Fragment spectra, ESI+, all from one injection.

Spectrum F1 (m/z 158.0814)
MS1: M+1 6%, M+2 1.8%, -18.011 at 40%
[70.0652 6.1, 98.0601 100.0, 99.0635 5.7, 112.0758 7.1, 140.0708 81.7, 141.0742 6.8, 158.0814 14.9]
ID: The ion is C7H12NO3+. Confidence 1.00. tR 198 s. Collision energy 35.
Peak assignments: 70.0652 = C4H8N+ (loss of C3H4O3); 98.0601 = C5H8NO+ (loss of C2H4O2); 112.0758 = C6H10NO+ (loss of CH2O2); 140.0708 = C7H10NO2+ (loss of H2O); 158.0814 = C7H12NO3+ (precursor)

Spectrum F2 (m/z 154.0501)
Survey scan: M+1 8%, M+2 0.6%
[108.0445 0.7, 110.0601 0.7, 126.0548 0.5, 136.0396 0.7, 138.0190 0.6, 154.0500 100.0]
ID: Likely formula C7H7NO3 ([M+H]+, ion C7H8NO3+). Confidence 0.98. tR 199 s. Collision energy 35.
Peak assignments: 108.0445 = C6H6NO+ (loss of CH2O2); 110.0601 = C6H8NO+ (loss of CO2); 126.0548 = C6H8NO2+ (loss of CO); 136.0396 = C7H6NO2+ (loss of H2O); 138.0190 = C6H4NO3+ (loss of CH4); 154.0500 = C7H8NO3+ (precursor)
Candidates for C7H7NO3 [M+H]+, with the chance of each: 3-amino-4-hydroxybenzoic acid, Nc1cc(C(=O)O)ccc1O, p=0.12; 5-hydroxy-6-methylpyridine-3-carboxylic acid, Cc1ncc(C(=O)O)cc1O, p=0.05; 1-Methyl-6-oxo-1,6-dihydropyridine-3-carboxylic acid, Cn1cc(C(=O)O)ccc1=O, p=0.04; none of these, p=0.79

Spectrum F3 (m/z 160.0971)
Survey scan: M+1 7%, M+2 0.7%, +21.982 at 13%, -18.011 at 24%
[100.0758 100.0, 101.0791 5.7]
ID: Likely formula C7H13NO3 ([M+H]+, ion C7H14NO3+). Confidence 0.99. tR 200 s. Collision energy 35.
Peak assignments: 100.0758 = C5H10NO+ (loss of C2H4O2)
Candidates for C7H13NO3 [M+H]+, with the chance of each: C2:0 N-Acyl 5-aminovaleric acid, CC(=O)NCCCCC(=O)O, p=0.36; none of these, p=0.64

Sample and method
Acquired on: Thermo Orbitrap Exploris 480
Preparation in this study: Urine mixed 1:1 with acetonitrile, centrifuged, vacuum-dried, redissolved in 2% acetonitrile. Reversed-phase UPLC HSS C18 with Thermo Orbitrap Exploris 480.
Sample metadata: run type: pooled QC; sample source: Solvent Mixture; material: Urine; chromatography: Reversed phase; ACQUITY UPLC HSS C18 (100 x 2.1mm,1.8um)
Title: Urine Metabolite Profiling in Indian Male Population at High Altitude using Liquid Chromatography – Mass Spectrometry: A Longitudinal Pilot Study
